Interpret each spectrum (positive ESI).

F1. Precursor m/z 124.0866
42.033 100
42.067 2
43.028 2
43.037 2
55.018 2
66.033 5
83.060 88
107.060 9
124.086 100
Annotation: The ion is C6H10N3+. RT 849 s.
Assigned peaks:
  124.086: C6H10N3+ (precursor)
  107.060: C6H7N2+ (loss of NH3)
  83.060: C4H7N2+ (loss of C2H3N)
  42.033: C2H4N+ (loss of C4H6N2)

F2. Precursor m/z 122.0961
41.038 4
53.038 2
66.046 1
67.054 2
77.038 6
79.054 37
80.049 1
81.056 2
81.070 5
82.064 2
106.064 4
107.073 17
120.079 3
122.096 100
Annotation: Likely formula C8H11N ([M+H]+, ion C8H12N+). Class: Pyridines and derivatives. RT 849 s.
Candidates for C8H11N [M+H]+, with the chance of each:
  2,4,6-Trimethylpyridine, Cc1cc(C)nc(C)c1, p=0.48
  2,3,6-trimethylpyridine, Cc1ccc(C)c(C)n1, p=0.06
  other, p=0.46
Assigned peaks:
  122.096: C8H12N+ (precursor)
  107.073: C7H9N+•
  106.064: C7H8N+ (loss of CH4)
  81.070: C6H9+ (loss of C2H3N)
  79.054: C6H7+ (loss of C2H5N)
  77.038: C6H5+ (loss of C2H7N)
  67.054: C5H7+ (loss of C3H5N)
  53.038: C4H5+ (loss of C4H7N)
  41.038: C3H5+ (loss of C5H7N)

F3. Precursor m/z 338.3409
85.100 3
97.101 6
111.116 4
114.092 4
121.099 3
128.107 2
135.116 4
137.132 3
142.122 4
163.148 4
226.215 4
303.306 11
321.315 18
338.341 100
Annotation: Likely formula C22H43NO ([M+H]+, ion C22H44NO+). Class: Fatty Acyls. RT 849 s.
Assigned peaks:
  338.341: C22H44NO+ (precursor)
  321.315: C22H41O+ (loss of NH3)
  303.306: C22H39+ (loss of H2O + NH3)
  163.148: C12H19+
  142.122: C8H16NO+
  137.132: C10H17+
  135.116: C10H15+
  128.107: C7H14NO+
  114.092: C6H12NO+
  97.101: C7H13+
  85.100: C6H13+

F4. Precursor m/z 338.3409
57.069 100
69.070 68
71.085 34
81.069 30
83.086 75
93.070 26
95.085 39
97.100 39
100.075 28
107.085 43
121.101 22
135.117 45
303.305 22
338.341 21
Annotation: [M+H]+ of FA 22:1 amide, C22H43NO; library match, given at the level the spectrum supports. Belongs to fatty acid amide. RT 849 s.
Assigned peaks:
  338.341: C22H44NO+ (precursor)
  303.305: C22H39+ (loss of H2O + NH3)
  135.117: C10H15+
  121.101: C9H13+
  107.085: C8H11+
  100.075: C5H10NO+
  97.100: C7H13+
  95.085: C7H11+
  93.070: C7H9+
  83.086: C6H11+
  81.069: C6H9+
  71.085: C5H11+
  69.070: C5H9+
  57.069: C4H9+

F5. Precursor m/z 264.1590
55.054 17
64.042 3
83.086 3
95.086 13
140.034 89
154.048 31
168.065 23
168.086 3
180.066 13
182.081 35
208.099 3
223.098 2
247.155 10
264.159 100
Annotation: Likely formula C15H21NO3 ([M+H]+, ion C15H22NO3+). RT 850 s.
Candidates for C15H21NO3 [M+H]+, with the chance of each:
  Pyridoxatin, C=CC1CC(C)CC(C)C1c1c(O)ccn(O)c1=O, p=0.38
  CC1CCC2C(C1)c1c(ccn(O)c1=O)OC2(C)C, p=0.11
  C=C(C)C1CCC(C)CC1c1c(O)ccn(O)c1=O, p=0.07
  CC1CC(C)C2c3c(ccn(O)c3=O)OC(C)C2C1 (in silico), p=0.05
  other, p=0.39
Assigned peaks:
  264.159: C15H22NO3+ (precursor)
  182.081: C9H12NO3+ (loss of C6H10)
  180.066: C9H10NO3+ (loss of C6H12)
  168.065: C8H10NO3+ (loss of C7H12)
  140.034: C6H6NO3+
  95.086: C7H11+
  55.054: C4H7+

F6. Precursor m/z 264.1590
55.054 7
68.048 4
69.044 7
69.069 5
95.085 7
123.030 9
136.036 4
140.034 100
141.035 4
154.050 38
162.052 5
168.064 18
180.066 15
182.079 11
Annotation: Likely formula C15H21NO3 ([M+H]+, ion C15H22NO3+). RT 850 s.
Candidates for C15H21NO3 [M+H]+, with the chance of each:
  Pyridoxatin, C=CC1CC(C)CC(C)C1c1c(O)ccn(O)c1=O, p=0.38
  CC1CCC2C(C1)c1c(ccn(O)c1=O)OC2(C)C, p=0.11
  C=C(C)C1CCC(C)CC1c1c(O)ccn(O)c1=O, p=0.07
  CC1CC(C)C2c3c(ccn(O)c3=O)OC(C)C2C1 (in silico), p=0.05
  other, p=0.39
Assigned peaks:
  180.066: C9H10NO3+ (loss of C6H12)
  154.050: C7H8NO3+
  140.034: C6H6NO3+
  95.085: C7H11+
  55.054: C4H7+

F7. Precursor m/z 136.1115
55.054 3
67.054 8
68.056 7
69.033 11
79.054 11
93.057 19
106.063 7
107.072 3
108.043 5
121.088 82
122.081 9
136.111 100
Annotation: The ion is C9H14N+. RT 850 s.
Assigned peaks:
  136.111: C9H14N+ (precursor)
  121.088: C8H11N+•
  93.057: C6H7N+•
  79.054: C6H7+ (loss of C3H7N)
  67.054: C5H7+ (loss of C4H7N)
  55.054: C4H7+ (loss of C5H7N)

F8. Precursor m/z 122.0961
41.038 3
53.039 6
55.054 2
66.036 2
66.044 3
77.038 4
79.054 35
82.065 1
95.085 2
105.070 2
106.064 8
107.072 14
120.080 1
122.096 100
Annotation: Likely formula C8H11N ([M+H]+, ion C8H12N+). Class: Pyridines and derivatives. RT 852 s.
Candidates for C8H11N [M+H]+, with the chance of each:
  2,4,6-Trimethylpyridine, Cc1cc(C)nc(C)c1, p=0.48
  2,3,6-trimethylpyridine, Cc1ccc(C)c(C)n1, p=0.06
  other, p=0.46
Assigned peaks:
  122.096: C8H12N+ (precursor)
  107.072: C7H9N+•
  106.064: C7H8N+ (loss of CH4)
  105.070: C8H9+ (loss of NH3)
  95.085: C7H11+ (loss of HCN)
  79.054: C6H7+ (loss of C2H5N)
  77.038: C6H5+ (loss of C2H7N)
  55.054: C4H7+ (loss of C4H5N)
  53.039: C4H5+ (loss of C4H7N)

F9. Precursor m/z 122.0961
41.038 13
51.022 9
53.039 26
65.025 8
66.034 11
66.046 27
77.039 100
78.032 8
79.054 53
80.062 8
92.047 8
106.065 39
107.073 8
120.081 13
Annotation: Likely formula C8H11N ([M+H]+, ion C8H12N+). RT 852 s.
Candidates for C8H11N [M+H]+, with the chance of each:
  2,4,6-Trimethylpyridine, Cc1cc(C)nc(C)c1, p=0.28
  2,3,6-trimethylpyridine, Cc1ccc(C)c(C)n1, p=0.06
  2,3,5-Trimethylpyridine, Cc1cnc(C)c(C)c1, p=0.04
  other, p=0.62
Assigned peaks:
  106.065: C7H8N+ (loss of CH4)
  79.054: C6H7+ (loss of C2H5N)
  77.039: C6H5+ (loss of C2H7N)
  66.034: C4H4N+ (loss of C4H8)
  53.039: C4H5+ (loss of C4H7N)
  41.038: C3H5+ (loss of C5H7N)

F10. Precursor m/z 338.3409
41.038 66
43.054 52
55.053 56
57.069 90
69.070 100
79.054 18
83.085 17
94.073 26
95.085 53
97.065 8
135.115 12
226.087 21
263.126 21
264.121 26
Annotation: The ion is C22H44NO+. Class: Fatty Acyls. RT 853 s.
Assigned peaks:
  97.065: C6H9O+
  95.085: C7H11+
  83.085: C6H11+
  79.054: C6H7+
  69.070: C5H9+
  57.069: C4H9+
  55.053: C4H7+
  43.054: C3H7+
  41.038: C3H5+

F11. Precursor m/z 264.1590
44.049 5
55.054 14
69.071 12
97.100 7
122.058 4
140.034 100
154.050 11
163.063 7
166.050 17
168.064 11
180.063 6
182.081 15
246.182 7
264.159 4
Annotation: Likely formula C15H21NO3 ([M+H]+, ion C15H22NO3+). RT 853 s.
Candidates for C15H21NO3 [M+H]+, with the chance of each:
  Pyridoxatin, C=CC1CC(C)CC(C)C1c1c(O)ccn(O)c1=O, p=0.38
  CC1CCC2C(C1)c1c(ccn(O)c1=O)OC2(C)C, p=0.11
  C=C(C)C1CCC(C)CC1c1c(O)ccn(O)c1=O, p=0.07
  CC1CC(C)C2c3c(ccn(O)c3=O)OC(C)C2C1 (in silico), p=0.05
  other, p=0.39
Assigned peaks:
  264.159: C15H22NO3+ (precursor)
  182.081: C9H12NO3+ (loss of C6H10)
  166.050: C8H8NO3+ (loss of C7H14)
  154.050: C7H8NO3+
  140.034: C6H6NO3+
  97.100: C7H13+
  55.054: C4H7+
  44.049: C2H6N+

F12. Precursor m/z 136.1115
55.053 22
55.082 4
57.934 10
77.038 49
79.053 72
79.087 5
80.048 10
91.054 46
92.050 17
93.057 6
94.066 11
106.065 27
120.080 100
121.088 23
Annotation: The ion is C9H14N+. RT 854 s.
Assigned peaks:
  121.088: C8H11N+•
  120.080: C8H10N+ (loss of CH4)
  106.065: C7H8N+ (loss of C2H6)
  94.066: C6H8N+ (loss of C3H6)
  92.050: C6H6N+ (loss of C3H8)
  91.054: C7H7+ (loss of C2H7N)
  79.053: C6H7+ (loss of C3H7N)
  77.038: C6H5+ (loss of C3H9N)

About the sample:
Organism: Aspergillus section Flavi
Instrument: Agilent Quadrupole Time-of-Flight LC/MS
Extract: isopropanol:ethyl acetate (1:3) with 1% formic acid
Material: agar culture plugs
Medium: Czapek yeast agar (CYA)
Time: 7 days
Dataset: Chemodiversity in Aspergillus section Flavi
